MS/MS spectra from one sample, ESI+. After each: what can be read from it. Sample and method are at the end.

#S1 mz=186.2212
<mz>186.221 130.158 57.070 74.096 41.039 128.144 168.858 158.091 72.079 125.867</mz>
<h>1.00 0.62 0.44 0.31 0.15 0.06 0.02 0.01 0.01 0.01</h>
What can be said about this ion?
Composition C12H28N+; not identified further. Likely class: Organonitrogen compounds.
Annotated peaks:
  m/z 186.221 precursor
  m/z 130.158 C8H20N+
  m/z 74.096 C4H12N+
  m/z 57.070 C4H9+
  m/z 41.039 C3H5+

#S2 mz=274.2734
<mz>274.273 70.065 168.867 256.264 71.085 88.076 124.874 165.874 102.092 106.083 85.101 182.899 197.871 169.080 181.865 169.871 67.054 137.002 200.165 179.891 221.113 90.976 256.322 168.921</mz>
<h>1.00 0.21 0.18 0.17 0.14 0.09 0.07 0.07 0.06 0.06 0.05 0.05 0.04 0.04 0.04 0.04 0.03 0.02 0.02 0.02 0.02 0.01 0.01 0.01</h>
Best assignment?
Likely formula C16H35NO2 ([M+H]+, ion C16H36NO2+).
Annotated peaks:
  m/z 274.273 precursor
  m/z 256.264 C16H34NO+
  m/z 102.092 C5H12NO+
  m/z 88.076 C4H10NO+
  m/z 85.101 C6H13+
  m/z 71.085 C5H11+
  m/z 70.065 C4H8N+
  m/z 67.054 C5H7+
Possible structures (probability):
  Lauryldiethanolamine, CCCCCCCCCCCCN(CCO)CCO as [M+H]+, p=39%
  Palmitic acid, CCCCCCCCCCCCCCCC(=O)O as [M+NH4]+, p=7%
  other, p=54%

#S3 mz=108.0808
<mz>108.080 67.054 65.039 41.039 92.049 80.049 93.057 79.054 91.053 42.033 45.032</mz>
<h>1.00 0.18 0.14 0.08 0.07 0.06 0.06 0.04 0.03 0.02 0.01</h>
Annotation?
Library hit: 2,6-Dimethylpyridine; C7H9N; [M+H]+; n1c(C)cccc1C. Regioisomers cannot be ruled out by MS2. (Organoheterocyclic compounds > Pyridines and derivatives). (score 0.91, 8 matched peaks).
Annotated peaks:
  m/z 108.080 precursor
  m/z 93.057 C6H7N+•
  m/z 92.049 C6H6N+
  m/z 80.049 C5H6N+
  m/z 79.054 C6H7+
  m/z 67.054 C5H7+
  m/z 65.039 C5H5+
  m/z 42.033 C2H4N+
  m/z 41.039 C3H5+

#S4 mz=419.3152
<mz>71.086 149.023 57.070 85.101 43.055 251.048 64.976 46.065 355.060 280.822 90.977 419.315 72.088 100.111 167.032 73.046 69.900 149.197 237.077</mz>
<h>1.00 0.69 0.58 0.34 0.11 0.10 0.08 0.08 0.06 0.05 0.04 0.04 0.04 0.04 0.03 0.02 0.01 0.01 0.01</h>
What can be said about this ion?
Putatively Bis(3,5,5-trimethylhexyl) phthalate (C26H42O4, [M+H]+): CC(CCOC(=O)c1ccccc1C(=O)OCCC(C)CC(C)(C)C)CC(C)(C)C Isomers are not excluded. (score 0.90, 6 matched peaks).
Annotated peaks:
  m/z 419.315 precursor
  m/z 167.032 C8H7O4+
  m/z 149.023 C8H5O3+
  m/z 85.101 C6H13+
  m/z 71.086 C5H11+
  m/z 57.070 C4H9+
  m/z 43.055 C3H7+

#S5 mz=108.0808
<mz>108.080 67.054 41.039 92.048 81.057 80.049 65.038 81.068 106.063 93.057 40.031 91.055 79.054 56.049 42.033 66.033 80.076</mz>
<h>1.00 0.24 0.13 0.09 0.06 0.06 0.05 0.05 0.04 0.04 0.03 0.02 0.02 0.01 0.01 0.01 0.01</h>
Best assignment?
Level 3: C7H9N | [M+H]+ | 2,6-Dimethylpyridine or isomer | c1(C)cccc(C)n1. Class: Organoheterocyclic compounds > Pyridines and derivatives. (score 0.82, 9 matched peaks).
Annotated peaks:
  m/z 108.080 precursor
  m/z 93.057 C6H7N+•
  m/z 92.048 C6H6N+
  m/z 80.049 C5H6N+
  m/z 79.054 C6H7+
  m/z 67.054 C5H7+
  m/z 65.038 C5H5+
  m/z 41.039 C3H5+

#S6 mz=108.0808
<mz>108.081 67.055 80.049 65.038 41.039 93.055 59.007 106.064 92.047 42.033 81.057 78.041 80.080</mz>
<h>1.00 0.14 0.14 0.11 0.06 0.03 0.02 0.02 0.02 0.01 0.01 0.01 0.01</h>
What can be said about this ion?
C7H9N, [M+H]+: 2,6-Dimethylpyridine or an isomer (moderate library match). Cc1cccc(C)n1. Compound class: Organoheterocyclic compounds / Pyridines and derivatives. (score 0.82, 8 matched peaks).
Annotated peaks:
  m/z 108.081 precursor
  m/z 80.049 C5H6N+
  m/z 67.055 C5H7+
  m/z 65.038 C5H5+
  m/z 42.033 C2H4N+
  m/z 41.039 C3H5+

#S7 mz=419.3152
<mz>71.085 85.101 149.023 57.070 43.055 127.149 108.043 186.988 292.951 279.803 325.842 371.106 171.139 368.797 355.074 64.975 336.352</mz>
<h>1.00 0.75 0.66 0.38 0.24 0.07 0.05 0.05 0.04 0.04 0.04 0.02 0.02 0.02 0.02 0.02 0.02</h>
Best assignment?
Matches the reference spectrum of Bis(3,5,5-trimethylhexyl) phthalate. Formula C26H42O4, ion [M+H]+, structure CC(CCOC(=O)c1ccccc1C(=O)OCCC(C)CC(C)(C)C)CC(C)(C)C. Could also be Maxacalcitol (C=C1C(=CC=C2CCCC3(C)C2CCC3C(C)OCCC(C)(C)O)CC(O)CC1O). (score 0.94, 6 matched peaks).
Annotated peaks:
  m/z 149.023 C8H5O3+
  m/z 85.101 C6H13+
  m/z 71.085 C5H11+
  m/z 57.070 C4H9+

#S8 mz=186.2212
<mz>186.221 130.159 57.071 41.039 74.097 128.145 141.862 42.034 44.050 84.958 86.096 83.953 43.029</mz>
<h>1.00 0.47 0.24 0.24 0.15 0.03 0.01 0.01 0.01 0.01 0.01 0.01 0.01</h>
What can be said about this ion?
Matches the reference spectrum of Tributylamine. Formula C12H27N, ion [M+H]+, structure CCCCN(CCCC)CCCC. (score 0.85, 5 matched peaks).
Annotated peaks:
  m/z 186.221 precursor
  m/z 130.159 C8H20N+ (piece *N(CCCC)CCCC)
  m/z 86.096 C5H12N+
  m/z 74.097 C4H12N+
  m/z 57.071 C4H9+ (piece *CCCC)

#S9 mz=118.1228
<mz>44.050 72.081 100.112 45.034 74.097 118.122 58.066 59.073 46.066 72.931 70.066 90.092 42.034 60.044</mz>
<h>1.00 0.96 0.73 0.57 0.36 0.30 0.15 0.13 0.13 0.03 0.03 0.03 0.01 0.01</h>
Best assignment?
Level 2: N,N-Diethylethanolamine | C6H15NO | [M+H]+ | CCN(CC)CCO. Compound class: Organic nitrogen compounds / Organonitrogen compounds. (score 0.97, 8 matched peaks).
Annotated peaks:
  m/z 118.122 precursor
  m/z 100.112 C6H14N+
  m/z 74.097 C4H12N+
  m/z 72.081 C4H10N+
  m/z 70.066 C4H8N+
  m/z 58.066 C3H8N+
  m/z 46.066 C2H8N+
  m/z 45.034 C2H5O+
  m/z 44.050 C2H6N+

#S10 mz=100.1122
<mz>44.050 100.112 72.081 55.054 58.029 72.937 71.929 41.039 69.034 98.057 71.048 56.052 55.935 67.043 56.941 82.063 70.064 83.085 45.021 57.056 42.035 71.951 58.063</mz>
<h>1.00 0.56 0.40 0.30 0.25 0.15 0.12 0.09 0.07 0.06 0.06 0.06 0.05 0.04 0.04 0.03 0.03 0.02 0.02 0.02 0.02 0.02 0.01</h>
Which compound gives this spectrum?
Likely formula C6H13N ([M+H]+, ion C6H14N+).
Annotated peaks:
  m/z 100.112 precursor
  m/z 72.081 C4H10N+
  m/z 55.054 C4H7+
  m/z 44.050 C2H6N+
  m/z 41.039 C3H5+
Possible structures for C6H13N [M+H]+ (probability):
  CC1CCCCN1, p=13%
  Cyclohexylamine, NC1CCCCC1, p=6%
  2,5-dimethylpyrrolidine, CC1CCC(C)N1, p=3%
  other, p=78%

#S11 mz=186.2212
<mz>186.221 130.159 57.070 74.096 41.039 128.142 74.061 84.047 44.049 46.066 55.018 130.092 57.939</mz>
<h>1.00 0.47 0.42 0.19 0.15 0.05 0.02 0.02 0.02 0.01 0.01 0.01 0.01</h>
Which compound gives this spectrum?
Composition C12H28N+; not identified further. Likely class: Organonitrogen compounds.
Annotated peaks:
  m/z 186.221 precursor
  m/z 130.159 C8H20N+
  m/z 128.142 C8H18N+
  m/z 74.096 C4H12N+
  m/z 57.070 C4H9+
  m/z 41.039 C3H5+

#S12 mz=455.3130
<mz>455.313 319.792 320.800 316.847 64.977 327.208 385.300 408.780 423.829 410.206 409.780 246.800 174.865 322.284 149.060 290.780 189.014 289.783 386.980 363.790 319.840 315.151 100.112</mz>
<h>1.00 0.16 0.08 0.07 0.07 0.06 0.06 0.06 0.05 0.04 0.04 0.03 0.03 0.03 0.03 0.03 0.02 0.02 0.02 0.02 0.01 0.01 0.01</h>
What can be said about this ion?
No annotation.

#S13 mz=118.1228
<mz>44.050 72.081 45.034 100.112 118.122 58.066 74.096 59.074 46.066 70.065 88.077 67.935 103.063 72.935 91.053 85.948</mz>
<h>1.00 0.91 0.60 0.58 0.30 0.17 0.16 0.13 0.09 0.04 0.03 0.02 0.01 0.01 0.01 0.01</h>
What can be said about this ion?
Putatively N,N-Diethylethanolamine (C6H15NO, [M+H]+): CCN(CC)CCO. Belongs to Organic nitrogen compounds > Organonitrogen compounds. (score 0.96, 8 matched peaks).
Annotated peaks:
  m/z 118.122 precursor
  m/z 100.112 C6H14N+
  m/z 74.096 C4H12N+
  m/z 72.081 C4H10N+
  m/z 70.065 C4H8N+
  m/z 58.066 C3H8N+
  m/z 45.034 C2H5O+
  m/z 44.050 C2H6N+

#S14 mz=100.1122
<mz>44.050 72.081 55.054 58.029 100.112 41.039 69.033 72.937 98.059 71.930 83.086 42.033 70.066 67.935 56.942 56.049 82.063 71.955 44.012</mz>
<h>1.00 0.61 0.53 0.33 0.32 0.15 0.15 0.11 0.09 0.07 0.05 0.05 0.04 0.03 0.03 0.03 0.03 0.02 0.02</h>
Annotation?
Likely formula C6H13N ([M+H]+, ion C6H14N+).
Annotated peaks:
  m/z 100.112 precursor
  m/z 83.086 C6H11+
  m/z 72.081 C4H10N+
  m/z 55.054 C4H7+
  m/z 44.050 C2H6N+
  m/z 42.033 C2H4N+
  m/z 41.039 C3H5+
Possible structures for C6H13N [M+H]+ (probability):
  CC1CCCCN1, p=13%
  Cyclohexylamine, NC1CCCCC1, p=6%
  2,5-dimethylpyrrolidine, CC1CCC(C)N1, p=3%
  other, p=78%

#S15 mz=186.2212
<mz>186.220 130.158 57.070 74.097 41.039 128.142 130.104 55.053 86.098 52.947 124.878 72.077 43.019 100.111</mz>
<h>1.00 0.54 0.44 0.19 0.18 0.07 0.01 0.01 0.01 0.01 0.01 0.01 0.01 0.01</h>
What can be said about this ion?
Composition C12H28N+; not identified further. Likely class: Organonitrogen compounds.
Annotated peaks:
  m/z 186.220 precursor
  m/z 130.158 C8H20N+
  m/z 128.142 C8H18N+
  m/z 74.097 C4H12N+
  m/z 57.070 C4H9+
  m/z 41.039 C3H5+

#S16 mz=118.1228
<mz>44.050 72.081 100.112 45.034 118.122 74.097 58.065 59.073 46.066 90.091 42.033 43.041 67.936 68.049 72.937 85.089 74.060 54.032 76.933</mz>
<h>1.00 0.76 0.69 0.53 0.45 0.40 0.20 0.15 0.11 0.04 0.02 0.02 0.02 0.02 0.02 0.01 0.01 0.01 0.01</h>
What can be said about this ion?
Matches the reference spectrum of N,N-Diethylethanolamine. Formula C6H15NO, ion [M+H]+, structure C(O)CN(CC)CC. Compound class: Organic nitrogen compounds / Organonitrogen compounds. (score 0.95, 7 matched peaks).
Annotated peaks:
  m/z 118.122 precursor
  m/z 100.112 C6H14N+
  m/z 74.097 C4H12N+
  m/z 72.081 C4H10N+
  m/z 58.065 C3H8N+
  m/z 46.066 C2H8N+
  m/z 45.034 C2H5O+
  m/z 44.050 C2H6N+

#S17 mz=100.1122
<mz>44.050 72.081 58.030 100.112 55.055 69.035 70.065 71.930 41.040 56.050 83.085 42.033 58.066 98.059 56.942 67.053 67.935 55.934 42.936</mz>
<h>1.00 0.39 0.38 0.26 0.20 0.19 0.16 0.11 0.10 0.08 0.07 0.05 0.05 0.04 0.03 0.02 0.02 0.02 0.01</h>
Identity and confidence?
Likely formula C6H13N ([M+H]+, ion C6H14N+).
Annotated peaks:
  m/z 100.112 precursor
  m/z 83.085 C6H11+
  m/z 72.081 C4H10N+
  m/z 70.065 C4H8N+
  m/z 58.066 C3H8N+
  m/z 56.050 C3H6N+
  m/z 55.055 C4H7+
  m/z 44.050 C2H6N+
  m/z 42.033 C2H4N+
Possible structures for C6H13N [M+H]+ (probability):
  CC1CCCCN1, p=13%
  Cyclohexylamine, NC1CCCCC1, p=6%
  2,5-dimethylpyrrolidine, CC1CCC(C)N1, p=3%
  other, p=78%

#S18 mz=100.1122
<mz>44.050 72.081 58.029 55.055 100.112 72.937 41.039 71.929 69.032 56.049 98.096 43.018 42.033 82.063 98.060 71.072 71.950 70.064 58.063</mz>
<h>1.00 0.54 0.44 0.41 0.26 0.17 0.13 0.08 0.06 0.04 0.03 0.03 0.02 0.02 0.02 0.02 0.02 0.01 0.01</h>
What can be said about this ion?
Likely formula C6H13N ([M+H]+, ion C6H14N+).
Annotated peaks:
  m/z 100.112 precursor
  m/z 72.081 C4H10N+
  m/z 55.055 C4H7+
  m/z 44.050 C2H6N+
  m/z 41.039 C3H5+
Possible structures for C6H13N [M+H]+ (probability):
  CC1CCCCN1, p=13%
  Cyclohexylamine, NC1CCCCC1, p=6%
  2,5-dimethylpyrrolidine, CC1CCC(C)N1, p=3%
  other, p=78%

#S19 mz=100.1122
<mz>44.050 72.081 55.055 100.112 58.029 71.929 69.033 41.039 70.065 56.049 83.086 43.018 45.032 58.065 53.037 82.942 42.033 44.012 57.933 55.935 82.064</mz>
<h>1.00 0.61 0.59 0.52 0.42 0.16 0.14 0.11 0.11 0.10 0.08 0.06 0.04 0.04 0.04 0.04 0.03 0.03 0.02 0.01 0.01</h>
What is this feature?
Likely formula C6H13N ([M+H]+, ion C6H14N+).
Annotated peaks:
  m/z 100.112 precursor
  m/z 83.086 C6H11+
  m/z 72.081 C4H10N+
  m/z 70.065 C4H8N+
  m/z 58.065 C3H8N+
  m/z 56.049 C3H6N+
  m/z 55.055 C4H7+
  m/z 44.050 C2H6N+
  m/z 41.039 C3H5+
Possible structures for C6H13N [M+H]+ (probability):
  CC1CCCCN1, p=13%
  Cyclohexylamine, NC1CCCCC1, p=6%
  2,5-dimethylpyrrolidine, CC1CCC(C)N1, p=3%
  other, p=78%

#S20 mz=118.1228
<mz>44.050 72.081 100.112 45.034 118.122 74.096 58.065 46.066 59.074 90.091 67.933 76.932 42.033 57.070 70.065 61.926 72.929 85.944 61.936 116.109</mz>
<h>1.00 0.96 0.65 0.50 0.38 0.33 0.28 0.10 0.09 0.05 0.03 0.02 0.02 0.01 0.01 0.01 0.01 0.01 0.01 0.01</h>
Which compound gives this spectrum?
Neutral formula C6H15NO ([M+H]+); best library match N,N-Diethylethanolamine, SMILES CCN(CC)CCO. Compound class: Organic nitrogen compounds > Organonitrogen compounds. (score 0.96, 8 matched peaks).
Annotated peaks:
  m/z 118.122 precursor
  m/z 100.112 C6H14N+
  m/z 74.096 C4H12N+
  m/z 72.081 C4H10N+
  m/z 70.065 C4H8N+
  m/z 58.065 C3H8N+
  m/z 46.066 C2H8N+
  m/z 45.034 C2H5O+
  m/z 44.050 C2H6N+

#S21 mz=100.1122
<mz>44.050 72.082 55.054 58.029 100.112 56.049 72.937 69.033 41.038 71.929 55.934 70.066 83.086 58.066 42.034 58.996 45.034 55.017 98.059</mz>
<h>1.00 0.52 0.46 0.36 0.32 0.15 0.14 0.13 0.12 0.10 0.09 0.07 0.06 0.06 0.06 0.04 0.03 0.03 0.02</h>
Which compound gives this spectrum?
Likely formula C6H13N ([M+H]+, ion C6H14N+).
Annotated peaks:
  m/z 100.112 precursor
  m/z 83.086 C6H11+
  m/z 70.066 C4H8N+
  m/z 58.066 C3H8N+
  m/z 56.049 C3H6N+
  m/z 55.054 C4H7+
  m/z 44.050 C2H6N+
  m/z 42.034 C2H4N+
  m/z 41.038 C3H5+
Possible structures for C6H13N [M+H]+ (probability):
  CC1CCCCN1, p=13%
  Cyclohexylamine, NC1CCCCC1, p=6%
  2,5-dimethylpyrrolidine, CC1CCC(C)N1, p=3%
  other, p=78%

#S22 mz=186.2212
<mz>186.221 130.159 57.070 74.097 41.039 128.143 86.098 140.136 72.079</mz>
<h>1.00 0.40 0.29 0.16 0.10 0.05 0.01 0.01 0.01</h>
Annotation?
C12H27N, seen as [M+H]+. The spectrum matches Tributylamine, C(CC)CN(CCCC)CCCC (MSI level 2). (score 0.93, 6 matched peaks).
Annotated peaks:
  m/z 186.221 precursor
  m/z 130.159 C8H20N+ (piece *N(CCCC)CCCC)
  m/z 128.143 C8H18N+ (piece *N(CCCC)CCCC)
  m/z 74.097 C4H12N+
  m/z 57.070 C4H9+ (piece *CCCC)

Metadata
Source: Homo sapiens
Mass spectrometer: 6545 Q-TOF LC/MS
Study: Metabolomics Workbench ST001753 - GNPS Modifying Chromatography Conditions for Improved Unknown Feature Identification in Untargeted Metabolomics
